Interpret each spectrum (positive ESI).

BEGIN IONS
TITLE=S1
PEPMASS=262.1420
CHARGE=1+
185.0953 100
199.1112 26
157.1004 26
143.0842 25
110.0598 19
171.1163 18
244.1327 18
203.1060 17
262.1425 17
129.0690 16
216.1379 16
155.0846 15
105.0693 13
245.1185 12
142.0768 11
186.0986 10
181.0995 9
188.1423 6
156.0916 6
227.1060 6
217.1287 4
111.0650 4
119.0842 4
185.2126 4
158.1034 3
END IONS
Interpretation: The ion is best explained as C15H20NO3+. Elutes at 194 s.
Peak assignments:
- 262.1425: C15H20NO3+ precursor
- 245.1185: C15H17O3+ (NH3 lost)
- 244.1327: C15H18NO2+ (H2O lost)
- 227.1060: C15H15O2+ (H2O + NH3 lost)
- 216.1379: C14H18NO+ (CH2O2 lost)
- 203.1060: C13H15O2+ (C2H5NO lost)
- 199.1112: C14H15O+ (CH5NO2 lost)
- 188.1423: C13H18N+ (C2H2O3 lost)
- 185.0953: C13H13O+ (C2H7NO2 lost)
- 171.1163: C13H15+ (C2H5NO3 lost)
- 157.1004: C12H13+
- 155.0846: C12H11+
- 142.0768: C11H10+•
- 129.0690: C10H9+
- 110.0598: C6H8NO+
- 105.0693: C8H9+

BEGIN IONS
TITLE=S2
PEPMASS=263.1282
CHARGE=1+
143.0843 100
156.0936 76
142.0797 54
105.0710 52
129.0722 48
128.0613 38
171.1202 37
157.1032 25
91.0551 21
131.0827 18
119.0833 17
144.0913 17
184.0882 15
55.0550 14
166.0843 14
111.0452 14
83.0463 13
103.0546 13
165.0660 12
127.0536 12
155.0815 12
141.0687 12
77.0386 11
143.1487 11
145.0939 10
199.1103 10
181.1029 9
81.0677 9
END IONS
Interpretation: Ion C15H19O4+, likely [M+H]+ of C15H18O4; structure open. Elutes at 165 s.
Peak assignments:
- 199.1103: C14H15O+ (CH2O2 + H2O lost)
- 184.0882: C13H12O+•
- 156.0936: C12H12+•
- 143.0843: C11H11+
- 141.0687: C11H9+
- 128.0613: C10H8+•
- 127.0536: C10H7+
- 111.0452: C6H7O2+
- 105.0710: C8H9+
- 103.0546: C8H7+
- 91.0551: C7H7+
- 77.0386: C6H5+
- 55.0550: C4H7+

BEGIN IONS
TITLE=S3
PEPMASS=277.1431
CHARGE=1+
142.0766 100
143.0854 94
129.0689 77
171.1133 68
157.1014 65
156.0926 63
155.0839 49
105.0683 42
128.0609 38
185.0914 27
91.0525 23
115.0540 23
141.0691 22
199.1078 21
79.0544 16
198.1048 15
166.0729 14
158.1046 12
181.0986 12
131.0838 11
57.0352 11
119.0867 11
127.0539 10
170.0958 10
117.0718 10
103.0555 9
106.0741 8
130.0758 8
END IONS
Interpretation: Composition C16H21O4+; not identified further. Elutes at 180 s.
Peak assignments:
- 198.1048: C14H14O+•
- 157.1014: C12H13+
- 156.0926: C12H12+•
- 143.0854: C11H11+
- 142.0766: C11H10+•
- 141.0691: C11H9+
- 129.0689: C10H9+
- 128.0609: C10H8+•
- 127.0539: C10H7+
- 119.0867: C9H11+
- 115.0540: C9H7+
- 79.0544: C6H7+

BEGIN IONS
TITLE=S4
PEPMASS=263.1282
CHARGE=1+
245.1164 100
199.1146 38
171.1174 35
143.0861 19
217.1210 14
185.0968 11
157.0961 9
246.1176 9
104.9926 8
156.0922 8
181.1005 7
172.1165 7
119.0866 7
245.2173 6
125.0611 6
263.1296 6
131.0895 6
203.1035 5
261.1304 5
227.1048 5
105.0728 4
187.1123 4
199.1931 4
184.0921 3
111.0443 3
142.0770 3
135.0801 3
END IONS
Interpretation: Ion C15H19O4+, likely [M+H]+ of C15H18O4; structure open. Elutes at 164 s.
Peak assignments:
- 263.1296: C15H19O4+ precursor
- 245.1164: C15H17O3+ (H2O lost)
- 227.1048: C15H15O2+ (2 H2O lost)
- 217.1210: C14H17O2+ (CH2O2 lost)
- 187.1123: C13H15O+ (C2H4O3 lost)
- 185.0968: C13H13O+ (C2H6O3 lost)
- 181.1005: C14H13+ (CH6O4 lost)
- 171.1174: C13H15+ (C2H4O4 lost)
- 143.0861: C11H11+
- 119.0866: C9H11+

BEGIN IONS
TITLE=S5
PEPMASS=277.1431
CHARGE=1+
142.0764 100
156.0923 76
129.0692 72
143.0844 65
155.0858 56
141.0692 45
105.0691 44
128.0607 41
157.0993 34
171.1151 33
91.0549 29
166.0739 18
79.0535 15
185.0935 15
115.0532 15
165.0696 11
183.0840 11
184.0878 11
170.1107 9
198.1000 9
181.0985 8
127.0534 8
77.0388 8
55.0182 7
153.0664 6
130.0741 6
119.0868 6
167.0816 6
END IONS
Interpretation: Composition C16H21O4+; not identified further. Elutes at 175 s.
Peak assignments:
- 184.0878: C13H12O+•
- 165.0696: C13H9+
- 156.0923: C12H12+•
- 155.0858: C12H11+
- 143.0844: C11H11+
- 142.0764: C11H10+•
- 141.0692: C11H9+
- 129.0692: C10H9+
- 127.0534: C10H7+
- 115.0532: C9H7+
- 105.0691: C8H9+
- 91.0549: C7H7+
- 79.0535: C6H7+
- 77.0388: C6H5+
- 55.0182: C3H3O+

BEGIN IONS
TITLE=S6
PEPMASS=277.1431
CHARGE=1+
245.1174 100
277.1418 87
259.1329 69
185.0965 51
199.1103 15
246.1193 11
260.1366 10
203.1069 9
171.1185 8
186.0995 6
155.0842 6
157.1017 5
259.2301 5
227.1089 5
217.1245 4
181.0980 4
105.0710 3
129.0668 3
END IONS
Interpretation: Ion C16H21O4+, likely [M+H]+ of C16H20O4; structure open. Elutes at 179 s.
Peak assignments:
- 277.1418: C16H21O4+ precursor
- 259.1329: C16H19O3+ (H2O lost)
- 245.1174: C15H17O3+ (CH4O lost)
- 203.1069: C13H15O2+ (C3H6O2 lost)
- 199.1103: C14H15O+ (C2H6O3 lost)
- 185.0965: C13H13O+ (C3H8O3 lost)
- 157.1017: C12H13+
- 155.0842: C12H11+

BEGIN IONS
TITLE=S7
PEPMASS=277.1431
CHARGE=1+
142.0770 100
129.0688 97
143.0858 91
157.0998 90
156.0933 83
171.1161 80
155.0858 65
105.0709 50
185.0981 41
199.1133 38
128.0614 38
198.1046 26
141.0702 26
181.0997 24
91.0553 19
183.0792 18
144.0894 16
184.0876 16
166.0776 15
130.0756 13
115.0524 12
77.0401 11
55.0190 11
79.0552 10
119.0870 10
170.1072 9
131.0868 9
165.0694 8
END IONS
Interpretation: Composition C16H21O4+; not identified further. Elutes at 168 s.
Peak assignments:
- 198.1046: C14H14O+•
- 184.0876: C13H12O+•
- 183.0792: C13H11O+ (C3H10O3 lost)
- 171.1161: C13H15+
- 166.0776: C13H10+•
- 165.0694: C13H9+
- 156.0933: C12H12+•
- 155.0858: C12H11+
- 143.0858: C11H11+
- 142.0770: C11H10+•
- 141.0702: C11H9+
- 129.0688: C10H9+
- 128.0614: C10H8+•
- 105.0709: C8H9+
- 91.0553: C7H7+
- 79.0552: C6H7+
- 55.0190: C3H3O+

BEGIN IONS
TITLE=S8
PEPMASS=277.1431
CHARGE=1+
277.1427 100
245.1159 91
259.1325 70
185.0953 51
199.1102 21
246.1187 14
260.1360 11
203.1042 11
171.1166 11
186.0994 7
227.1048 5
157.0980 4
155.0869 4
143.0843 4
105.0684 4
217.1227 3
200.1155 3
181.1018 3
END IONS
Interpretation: Ion C16H21O4+, likely [M+H]+ of C16H20O4; structure open. Elutes at 173 s.
Peak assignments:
- 277.1427: C16H21O4+ precursor
- 259.1325: C16H19O3+ (H2O lost)
- 245.1159: C15H17O3+ (CH4O lost)
- 227.1048: C15H15O2+ (CH6O2 lost)
- 199.1102: C14H15O+ (C2H6O3 lost)
- 185.0953: C13H13O+ (C3H8O3 lost)
- 171.1166: C13H15+
- 143.0843: C11H11+

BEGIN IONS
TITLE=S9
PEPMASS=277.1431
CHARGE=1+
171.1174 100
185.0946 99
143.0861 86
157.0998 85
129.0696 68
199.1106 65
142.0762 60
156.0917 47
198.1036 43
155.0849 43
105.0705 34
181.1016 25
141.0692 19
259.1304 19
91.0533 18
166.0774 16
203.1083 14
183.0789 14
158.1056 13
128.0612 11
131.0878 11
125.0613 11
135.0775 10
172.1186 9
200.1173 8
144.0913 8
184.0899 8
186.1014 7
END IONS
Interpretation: Composition C16H21O4+; not identified further. Elutes at 168 s.
Peak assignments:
- 199.1106: C14H15O+ (C2H6O3 lost)
- 198.1036: C14H14O+•
- 181.1016: C14H13+ (C2H8O4 lost)
- 171.1174: C13H15+
- 166.0774: C13H10+•
- 155.0849: C12H11+
- 143.0861: C11H11+
- 141.0692: C11H9+
- 129.0696: C10H9+
- 128.0612: C10H8+•
- 105.0705: C8H9+
- 91.0533: C7H7+

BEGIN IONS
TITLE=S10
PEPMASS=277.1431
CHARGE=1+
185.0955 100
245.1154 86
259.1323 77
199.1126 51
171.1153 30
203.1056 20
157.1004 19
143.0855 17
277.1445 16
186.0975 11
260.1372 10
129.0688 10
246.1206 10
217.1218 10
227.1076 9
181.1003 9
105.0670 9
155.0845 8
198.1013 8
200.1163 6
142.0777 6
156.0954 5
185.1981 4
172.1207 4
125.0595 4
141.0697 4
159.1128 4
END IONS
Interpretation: Composition C16H21O4+; not identified further. Elutes at 179 s.
Peak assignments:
- 277.1445: C16H21O4+ precursor
- 259.1323: C16H19O3+ (H2O lost)
- 245.1154: C15H17O3+ (CH4O lost)
- 227.1076: C15H15O2+ (CH6O2 lost)
- 217.1218: C14H17O2+ (C2H4O2 lost)
- 203.1056: C13H15O2+ (C3H6O2 lost)
- 199.1126: C14H15O+ (C2H6O3 lost)
- 185.0955: C13H13O+ (C3H8O3 lost)
- 181.1003: C14H13+ (C2H8O4 lost)
- 157.1004: C12H13+
- 155.0845: C12H11+
- 143.0855: C11H11+
- 129.0688: C10H9+
- 125.0595: C7H9O2+

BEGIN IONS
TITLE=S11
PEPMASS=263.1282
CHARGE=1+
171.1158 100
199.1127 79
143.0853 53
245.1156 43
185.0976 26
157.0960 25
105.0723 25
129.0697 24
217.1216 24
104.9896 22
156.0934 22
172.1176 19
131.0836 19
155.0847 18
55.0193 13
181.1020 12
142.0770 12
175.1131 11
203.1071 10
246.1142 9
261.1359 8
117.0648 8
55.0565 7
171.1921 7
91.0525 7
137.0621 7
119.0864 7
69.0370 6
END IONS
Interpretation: Composition C15H19O4+; not identified further. Class: Prenol lipids. Elutes at 164 s.
Peak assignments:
- 245.1156: C15H17O3+ (H2O lost)
- 217.1216: C14H17O2+ (CH2O2 lost)
- 203.1071: C13H15O2+ (C2H4O2 lost)
- 199.1127: C14H15O+ (CH2O2 + H2O lost)
- 181.1020: C14H13+ (CH6O4 lost)
- 175.1131: C12H15O+ (C3H4O3 lost)
- 171.1158: C13H15+ (C2H4O4 lost)
- 156.0934: C12H12+•
- 155.0847: C12H11+
- 143.0853: C11H11+
- 142.0770: C11H10+•
- 129.0697: C10H9+
- 119.0864: C9H11+

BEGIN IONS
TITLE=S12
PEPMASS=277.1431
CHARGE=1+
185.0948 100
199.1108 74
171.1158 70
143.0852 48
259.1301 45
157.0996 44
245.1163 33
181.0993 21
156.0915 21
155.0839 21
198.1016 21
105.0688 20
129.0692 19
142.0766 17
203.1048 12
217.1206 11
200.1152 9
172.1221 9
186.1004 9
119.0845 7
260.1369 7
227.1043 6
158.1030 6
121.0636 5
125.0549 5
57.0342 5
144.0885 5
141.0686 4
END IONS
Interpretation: Composition C16H21O4+; not identified further. Elutes at 174 s.
Peak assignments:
- 245.1163: C15H17O3+ (CH4O lost)
- 217.1206: C14H17O2+ (C2H4O2 lost)
- 199.1108: C14H15O+ (C2H6O3 lost)
- 185.0948: C13H13O+ (C3H8O3 lost)
- 171.1158: C13H15+
- 143.0852: C11H11+
- 142.0766: C11H10+•
- 141.0686: C11H9+
- 129.0692: C10H9+
- 121.0636: C8H9O+
- 119.0845: C9H11+
- 105.0688: C8H9+
- 57.0342: C3H5O+

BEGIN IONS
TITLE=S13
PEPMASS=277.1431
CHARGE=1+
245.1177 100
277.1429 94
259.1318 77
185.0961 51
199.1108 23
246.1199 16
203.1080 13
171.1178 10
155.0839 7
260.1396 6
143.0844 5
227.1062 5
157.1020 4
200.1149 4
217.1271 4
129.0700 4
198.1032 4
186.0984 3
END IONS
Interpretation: Ion C16H21O4+, likely [M+H]+ of C16H20O4; structure open. Elutes at 167 s.
Peak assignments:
- 277.1429: C16H21O4+ precursor
- 259.1318: C16H19O3+ (H2O lost)
- 245.1177: C15H17O3+ (CH4O lost)
- 227.1062: C15H15O2+ (CH6O2 lost)
- 203.1080: C13H15O2+ (C3H6O2 lost)
- 199.1108: C14H15O+ (C2H6O3 lost)
- 185.0961: C13H13O+ (C3H8O3 lost)
- 171.1178: C13H15+
- 157.1020: C12H13+
- 143.0844: C11H11+

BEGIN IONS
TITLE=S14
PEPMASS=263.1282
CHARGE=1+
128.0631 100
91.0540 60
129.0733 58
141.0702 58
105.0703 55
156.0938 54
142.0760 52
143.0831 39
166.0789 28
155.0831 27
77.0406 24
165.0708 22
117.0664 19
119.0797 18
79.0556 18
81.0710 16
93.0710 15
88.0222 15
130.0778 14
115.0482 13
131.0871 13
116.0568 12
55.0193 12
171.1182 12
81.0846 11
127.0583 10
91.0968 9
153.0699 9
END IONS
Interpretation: Ion C15H19O4+, likely [M+H]+ of C15H18O4; structure open. Class: Prenol lipids. Elutes at 165 s.
Peak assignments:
- 166.0789: C13H10+•
- 165.0708: C13H9+ (C2H10O4 lost)
- 156.0938: C12H12+•
- 153.0699: C12H9+
- 141.0702: C11H9+
- 128.0631: C10H8+•
- 105.0703: C8H9+
- 93.0710: C7H9+
- 91.0540: C7H7+
- 81.0710: C6H9+

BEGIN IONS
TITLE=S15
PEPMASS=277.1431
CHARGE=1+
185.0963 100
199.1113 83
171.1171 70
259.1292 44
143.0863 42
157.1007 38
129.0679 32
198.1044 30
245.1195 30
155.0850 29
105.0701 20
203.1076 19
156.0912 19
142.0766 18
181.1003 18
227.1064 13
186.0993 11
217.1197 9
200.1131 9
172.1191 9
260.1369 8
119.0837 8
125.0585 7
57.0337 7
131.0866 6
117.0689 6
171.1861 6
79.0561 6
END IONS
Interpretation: Ion C16H21O4+, likely [M+H]+ of C16H20O4; structure open. Elutes at 167 s.
Peak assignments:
- 227.1064: C15H15O2+ (CH6O2 lost)
- 203.1076: C13H15O2+ (C3H6O2 lost)
- 199.1113: C14H15O+ (C2H6O3 lost)
- 198.1044: C14H14O+•
- 185.0963: C13H13O+ (C3H8O3 lost)
- 181.1003: C14H13+ (C2H8O4 lost)
- 171.1171: C13H15+
- 157.1007: C12H13+
- 155.0850: C12H11+
- 143.0863: C11H11+
- 142.0766: C11H10+•
- 131.0866: C10H11+
- 125.0585: C7H9O2+
- 117.0689: C9H9+
- 105.0701: C8H9+
- 57.0337: C3H5O+

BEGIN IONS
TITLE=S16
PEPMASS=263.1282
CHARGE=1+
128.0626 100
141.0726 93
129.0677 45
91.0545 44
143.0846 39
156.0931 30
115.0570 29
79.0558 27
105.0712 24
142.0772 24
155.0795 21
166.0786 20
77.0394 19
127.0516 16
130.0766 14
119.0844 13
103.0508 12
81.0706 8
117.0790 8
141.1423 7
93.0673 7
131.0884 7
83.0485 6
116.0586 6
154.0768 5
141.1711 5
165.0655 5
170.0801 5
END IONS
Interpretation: Ion C15H19O4+, likely [M+H]+ of C15H18O4; structure open. Elutes at 166 s.
Peak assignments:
- 166.0786: C13H10+•
- 156.0931: C12H12+•
- 143.0846: C11H11+
- 130.0766: C10H10+•
- 128.0626: C10H8+•
- 119.0844: C9H11+
- 91.0545: C7H7+
- 83.0485: C5H7O+
- 81.0706: C6H9+
- 77.0394: C6H5+

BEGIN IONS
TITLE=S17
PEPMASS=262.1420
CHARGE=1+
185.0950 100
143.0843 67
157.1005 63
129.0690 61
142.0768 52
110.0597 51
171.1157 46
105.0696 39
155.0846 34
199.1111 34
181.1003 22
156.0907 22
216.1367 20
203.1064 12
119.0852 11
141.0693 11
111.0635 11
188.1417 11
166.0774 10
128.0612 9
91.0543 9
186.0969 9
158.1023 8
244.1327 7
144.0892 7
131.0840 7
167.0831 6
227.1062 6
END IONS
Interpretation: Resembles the [M+H-H2O]+ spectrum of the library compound (C=C1C(=O)OC2C1CCC(C)C1(CCC(=O)O1)C2(C)O, m/z 263.1278); the precursor differs by +HN -O. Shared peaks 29, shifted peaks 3. Ion formula C15H20NO3+. The link is tentative. Elutes at 195 s.
Peak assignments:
- 244.1327: C15H18NO2+ (H2O lost)
- 227.1062: C15H15O2+ (H2O + NH3 lost)
- 216.1367: C14H18NO+ (CH2O2 lost)
- 203.1064: C13H15O2+ (C2H5NO lost)
- 199.1111: C14H15O+ (CH5NO2 lost)
- 185.0950: C13H13O+ (C2H7NO2 lost)
- 181.1003: C14H13+ (CH7NO3 lost)
- 171.1157: C13H15+ (C2H5NO3 lost)
- 157.1005: C12H13+
- 155.0846: C12H11+
- 143.0843: C11H11+
- 142.0768: C11H10+•
- 141.0693: C11H9+
- 129.0690: C10H9+
- 119.0852: C9H11+
- 105.0696: C8H9+
- 91.0543: C7H7+

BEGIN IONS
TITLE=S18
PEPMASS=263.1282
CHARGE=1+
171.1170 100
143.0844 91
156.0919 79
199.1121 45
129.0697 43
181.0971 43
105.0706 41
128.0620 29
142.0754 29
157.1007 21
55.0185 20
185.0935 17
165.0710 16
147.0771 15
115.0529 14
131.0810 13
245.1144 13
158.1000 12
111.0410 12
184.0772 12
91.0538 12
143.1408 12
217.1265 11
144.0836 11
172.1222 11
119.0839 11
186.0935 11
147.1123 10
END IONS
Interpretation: Ion C15H19O4+, likely [M+H]+ of C15H18O4; structure open. Elutes at 158 s.
Peak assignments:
- 199.1121: C14H15O+ (CH2O2 + H2O lost)
- 171.1170: C13H15+ (C2H4O4 lost)
- 165.0710: C13H9+ (C2H10O4 lost)
- 157.1007: C12H13+
- 143.0844: C11H11+
- 129.0697: C10H9+
- 128.0620: C10H8+•
- 105.0706: C8H9+
- 91.0538: C7H7+
- 55.0185: C3H3O+

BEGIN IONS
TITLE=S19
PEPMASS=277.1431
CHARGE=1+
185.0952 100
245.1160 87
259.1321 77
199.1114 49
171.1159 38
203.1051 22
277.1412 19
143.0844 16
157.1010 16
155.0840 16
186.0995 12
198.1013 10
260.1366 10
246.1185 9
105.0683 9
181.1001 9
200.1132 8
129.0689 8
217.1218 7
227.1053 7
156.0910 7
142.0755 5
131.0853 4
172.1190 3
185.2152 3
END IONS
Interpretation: Ion C16H21O4+, likely [M+H]+ of C16H20O4; structure open. Elutes at 173 s.
Peak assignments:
- 277.1412: C16H21O4+ precursor
- 259.1321: C16H19O3+ (H2O lost)
- 245.1160: C15H17O3+ (CH4O lost)
- 227.1053: C15H15O2+ (CH6O2 lost)
- 217.1218: C14H17O2+ (C2H4O2 lost)
- 203.1051: C13H15O2+ (C3H6O2 lost)
- 199.1114: C14H15O+ (C2H6O3 lost)
- 185.0952: C13H13O+ (C3H8O3 lost)
- 181.1001: C14H13+ (C2H8O4 lost)
- 171.1159: C13H15+
- 157.1010: C12H13+
- 143.0844: C11H11+
- 129.0689: C10H9+

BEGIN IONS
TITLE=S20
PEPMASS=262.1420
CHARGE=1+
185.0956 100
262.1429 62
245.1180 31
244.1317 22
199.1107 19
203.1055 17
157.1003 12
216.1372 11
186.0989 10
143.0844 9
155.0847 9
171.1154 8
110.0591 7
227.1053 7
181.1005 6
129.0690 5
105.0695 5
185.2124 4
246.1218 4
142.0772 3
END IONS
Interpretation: Precursor ion composition C15H20NO3+; no structure assigned. Elutes at 194 s.
Peak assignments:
- 262.1429: C15H20NO3+ precursor
- 245.1180: C15H17O3+ (NH3 lost)
- 244.1317: C15H18NO2+ (H2O lost)
- 227.1053: C15H15O2+ (H2O + NH3 lost)
- 216.1372: C14H18NO+ (CH2O2 lost)
- 203.1055: C13H15O2+ (C2H5NO lost)
- 199.1107: C14H15O+ (CH5NO2 lost)
- 185.0956: C13H13O+ (C2H7NO2 lost)
- 181.1005: C14H13+ (CH7NO3 lost)
- 157.1003: C12H13+
- 155.0847: C12H11+
- 143.0844: C11H11+
- 129.0690: C10H9+
- 110.0591: C6H8NO+
- 105.0695: C8H9+

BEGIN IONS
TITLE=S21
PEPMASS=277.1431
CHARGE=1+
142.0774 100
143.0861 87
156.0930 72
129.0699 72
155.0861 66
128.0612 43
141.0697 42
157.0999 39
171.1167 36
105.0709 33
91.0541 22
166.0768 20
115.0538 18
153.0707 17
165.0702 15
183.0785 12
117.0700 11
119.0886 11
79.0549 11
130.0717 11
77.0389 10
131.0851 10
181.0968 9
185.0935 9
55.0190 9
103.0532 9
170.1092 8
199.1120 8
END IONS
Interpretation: Composition C16H21O4+; not identified further. Elutes at 168 s.
Peak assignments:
- 199.1120: C14H15O+ (C2H6O3 lost)
- 171.1167: C13H15+
- 166.0768: C13H10+•
- 165.0702: C13H9+
- 157.0999: C12H13+
- 156.0930: C12H12+•
- 155.0861: C12H11+
- 143.0861: C11H11+
- 142.0774: C11H10+•
- 141.0697: C11H9+
- 131.0851: C10H11+
- 129.0699: C10H9+
- 128.0612: C10H8+•
- 117.0700: C9H9+
- 115.0538: C9H7+
- 105.0709: C8H9+
- 103.0532: C8H7+
- 91.0541: C7H7+
- 79.0549: C6H7+
- 77.0389: C6H5+
- 55.0190: C3H3O+

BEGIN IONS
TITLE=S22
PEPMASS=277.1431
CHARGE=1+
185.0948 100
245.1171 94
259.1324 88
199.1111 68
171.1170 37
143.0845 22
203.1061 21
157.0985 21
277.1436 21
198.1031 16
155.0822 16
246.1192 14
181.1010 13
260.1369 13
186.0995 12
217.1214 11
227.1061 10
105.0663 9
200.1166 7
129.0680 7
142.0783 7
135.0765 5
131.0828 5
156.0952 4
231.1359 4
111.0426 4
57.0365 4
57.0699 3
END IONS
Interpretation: Ion C16H21O4+, likely [M+H]+ of C16H20O4; structure open. Elutes at 167 s.
Peak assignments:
- 277.1436: C16H21O4+ precursor
- 259.1324: C16H19O3+ (H2O lost)
- 245.1171: C15H17O3+ (CH4O lost)
- 227.1061: C15H15O2+ (CH6O2 lost)
- 217.1214: C14H17O2+ (C2H4O2 lost)
- 203.1061: C13H15O2+ (C3H6O2 lost)
- 199.1111: C14H15O+ (C2H6O3 lost)
- 198.1031: C14H14O+•
- 185.0948: C13H13O+ (C3H8O3 lost)
- 181.1010: C14H13+ (C2H8O4 lost)
- 171.1170: C13H15+
- 143.0845: C11H11+

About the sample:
Organism: Sarcandra glabra
MS platform: 6520B Q-TOF LC/MS
Preparation in this study: Purified compound standards analysed by LC-MS/MS on an Agilent 6520B Q-TOF in positive ion mode.
Run type: standard
Dataset: Lindenane sesquiterpenoids from Sarcandra glabra
MassIVE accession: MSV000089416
